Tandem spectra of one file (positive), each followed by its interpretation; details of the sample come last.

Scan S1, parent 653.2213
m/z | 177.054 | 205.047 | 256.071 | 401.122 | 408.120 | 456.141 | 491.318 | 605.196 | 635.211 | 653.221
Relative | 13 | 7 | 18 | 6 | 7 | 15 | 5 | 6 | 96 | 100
annotation | C10H9O3+ | C9H10NaO4+ | C13H13NaO4+• | - | - | - | - | C31H34NaO11+ loss of CH4O2 | C32H36NaO12+ loss of H2O | precursor
Annotation: Ion C32H38NaO13+, likely [M+Na]+ of C32H38O13; structure open. Elutes at 186 s.
Chance of each structure for C32H38O13 [M+Na]+: COc1cc(C(O)C(CO)Oc2c(OC)cc(C3OCC(C(=O)c4cc(OC)c(O)c(OC)c4)C3CO)cc2OC)ccc1O (18%); COc1cc(C(O)C(CO)Oc2c(OC)cc(C3OCC4C(c5cc(OC)c(O)c(OC)c5)OCC34)c(O)c2OC)ccc1O (in silico) (3%); something else (79%)

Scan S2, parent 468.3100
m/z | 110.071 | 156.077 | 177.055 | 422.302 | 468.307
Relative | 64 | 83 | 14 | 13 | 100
annotation | C5H8N3+ | C6H10N3O2+ | C10H9O3+ | C23H40N3O4+ loss of CH2O2 | precursor
Annotation: Ion C24H42N3O6+, likely [M+H]+ of C24H41N3O6; structure open. Elutes at 193 s.

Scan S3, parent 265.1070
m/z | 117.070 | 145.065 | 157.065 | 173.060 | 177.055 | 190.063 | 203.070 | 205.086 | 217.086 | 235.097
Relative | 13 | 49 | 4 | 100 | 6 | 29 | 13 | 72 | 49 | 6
annotation | C9H9+ | C10H9O+ | C11H9O+ | C11H9O2+ loss of C3H8O3 | C10H9O3+ loss of C4H8O2 | C11H10O3+• | C12H11O3+ loss of C2H6O2 | C12H13O3+ loss of C2H4O2 | C13H13O3+ loss of CH4O2 | C13H15O4+ loss of CH2O
Annotation: Composition C14H17O5+; not identified further. Elutes at 198 s.

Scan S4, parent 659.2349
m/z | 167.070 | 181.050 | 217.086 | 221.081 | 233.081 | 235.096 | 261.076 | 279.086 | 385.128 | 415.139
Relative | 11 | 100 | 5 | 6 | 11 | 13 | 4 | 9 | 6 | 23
annotation | C9H11O3+ | C9H9O4+ | C13H13O3+ | C12H13O4+ | C13H13O4+ | C13H15O4+ | C14H13O5+ | C14H15O6+ | C21H21O7+ | C22H23O8+
Annotation: Ion C33H39O14+, likely [M+H]+ of C33H38O14; structure open. Elutes at 202 s.

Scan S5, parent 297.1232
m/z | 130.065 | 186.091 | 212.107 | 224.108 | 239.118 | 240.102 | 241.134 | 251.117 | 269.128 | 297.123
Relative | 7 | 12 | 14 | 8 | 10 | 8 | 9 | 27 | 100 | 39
annotation | C9H8N+ | C12H12NO+ | C14H14NO+ loss of C3H3NO2 | C15H14NO+ loss of C2H3NO2 | C15H15N2O+ loss of C2H2O2 | C15H14NO2+ loss of C2H3NO | C15H17N2O+ loss of C2O2 | C16H15N2O+ loss of CH2O2 | C16H17N2O2+ loss of CO | precursor
Annotation: Ion C17H17N2O3+, likely [M+H]+ of C17H16N2O3; structure open. Elutes at 202 s.

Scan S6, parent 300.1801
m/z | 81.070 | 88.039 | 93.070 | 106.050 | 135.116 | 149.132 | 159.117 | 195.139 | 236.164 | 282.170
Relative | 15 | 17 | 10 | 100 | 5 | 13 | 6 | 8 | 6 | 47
annotation | C6H9+ | C3H6NO2+ | C7H9+ | C3H8NO3+ | - | C11H17+ | - | C12H19O2+ | C14H22NO2+ loss of CH2O2 + H2O | C15H24NO4+ loss of H2O
Annotation: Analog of FA 11:1 amide of serine; mass difference +27.9949, +CO. Likely C15H25NO5, observed as [M+H]+. Treat the relationship as a lead only. Elutes at 210 s.

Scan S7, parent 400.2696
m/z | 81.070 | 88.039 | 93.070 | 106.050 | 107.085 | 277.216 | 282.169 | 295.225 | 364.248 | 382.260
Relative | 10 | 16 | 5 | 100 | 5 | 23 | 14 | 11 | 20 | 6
annotation | C6H9+ | C3H6NO2+ | C7H9+ | C3H8NO3+ | C8H11+ | C18H29O2+ | - | C18H31O3+ | - | C21H36NO5+ loss of H2O
Annotation: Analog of FA 18:2 amide of serine; mass difference +31.9898, +O2. Likely C21H37NO6, observed as [M+H]+. The link is tentative. Elutes at 211 s.

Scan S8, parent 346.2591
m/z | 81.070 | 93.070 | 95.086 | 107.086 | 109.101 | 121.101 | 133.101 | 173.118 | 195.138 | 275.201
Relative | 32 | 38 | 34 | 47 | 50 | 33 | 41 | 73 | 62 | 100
annotation | C6H9+ | C7H9+ | C7H11+ | C8H11+ | C8H13+ | C9H13+ | C10H13+ | C9H17O3+ | - | C18H27O2+ loss of H9NO3
Annotation: Ion C18H36NO5+, likely [M+NH4]+ of C18H32O5; structure open. Elutes at 217 s.

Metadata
Organism: Zea mays, Bacillus subtilis
Acquired on: Q-Exactive
Preparation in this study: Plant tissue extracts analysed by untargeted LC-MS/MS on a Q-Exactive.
Time: time point T3
Material: seed
Dataset: Corn Time Laps II
Repository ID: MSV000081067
